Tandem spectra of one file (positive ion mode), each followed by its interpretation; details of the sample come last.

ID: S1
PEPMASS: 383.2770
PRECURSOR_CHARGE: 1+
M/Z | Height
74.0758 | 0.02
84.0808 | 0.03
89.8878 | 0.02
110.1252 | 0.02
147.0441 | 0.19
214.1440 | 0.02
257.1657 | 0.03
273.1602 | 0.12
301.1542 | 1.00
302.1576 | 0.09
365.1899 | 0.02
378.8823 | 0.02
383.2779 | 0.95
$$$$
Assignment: Unassigned. It comes off at 3.7 min.

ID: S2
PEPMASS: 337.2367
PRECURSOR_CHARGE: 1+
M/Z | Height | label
69.0701 | 0.64 | C5H9+
81.0701 | 0.81 | C6H9+
95.0852 | 0.79 | C7H11+
109.1007 | 0.50 | C8H13+
274.2144 | 1.00 | 
287.1252 | 0.55 | 
304.3764 | 0.62 | 
$$$$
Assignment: The ion is C20H33O4+. Confidence 0.96. It comes off at 4.0 min.
Candidates for C20H32O4 [M+H]+, with the chance of each: 4-hydroxy-6-(13-methyl-2-oxotetradecyl)pyran-2-one, CC(C)CCCCCCCCCCC(=O)Cc1cc(O)cc(=O)o1: 0.11; COC(=O)C(CC=C(C)CCC=C(C)CCC=C(C)C)C(=O)OC: 0.04; CC(C)=CCCC(C)=CCCC1C(O)OC2OC(O)C3CCC1C23: 0.04; none of these: 0.81

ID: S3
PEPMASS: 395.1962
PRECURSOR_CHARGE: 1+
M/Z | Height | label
72.0811 | 0.02 | 
97.1014 | 0.03 | 
125.0960 | 0.03 | 
131.0490 | 0.16 | C9H7O+
145.0284 | 0.33 | C9H5O2+
145.1013 | 0.03 | 
177.0546 | 1.00 | C10H9O3+
178.0575 | 0.02 | 
189.1115 | 0.04 | 
202.1227 | 0.13 | C13H16NO+
219.1489 | 0.32 | C13H19N2O+
297.2168 | 0.02 | 
351.2507 | 0.04 | 
377.2334 | 0.04 | 
395.2003 | 0.06 | C23H27N2O4+ precursor
$$$$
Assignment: Likely formula C23H26N2O4 ([M+H]+, ion C23H27N2O4+). Likely class: Cinnamic acids and derivatives. Confidence 0.98. It comes off at 4.3 min.
Candidates for C23H26N2O4 [M+H]+, with the chance of each: COc1cc(C=CC(=O)N(CCCCN)C(=O)C=Cc2ccccc2)ccc1O (in silico): 0.09; COc1cc(C=CC(O)=NCCCCNC(=O)C=Cc2ccccc2)ccc1O (in silico): 0.05; none of these: 0.86

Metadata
Source: Mus musculus
Acquired on: Q Exactive
Preparation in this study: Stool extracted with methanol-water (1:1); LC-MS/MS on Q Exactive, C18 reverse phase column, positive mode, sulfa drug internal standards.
Time: pre sleep deprivation
Sleep: sleep deprivation
Method: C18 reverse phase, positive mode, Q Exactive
Latitude and longitude as deposited: 42.06 N, 87.67 W
Strain: C57BL/6N
Treatment: BBS (control)
Material: stool
Extract: methanol-water (1:1)
Study: ONR Primary - Stool
Repository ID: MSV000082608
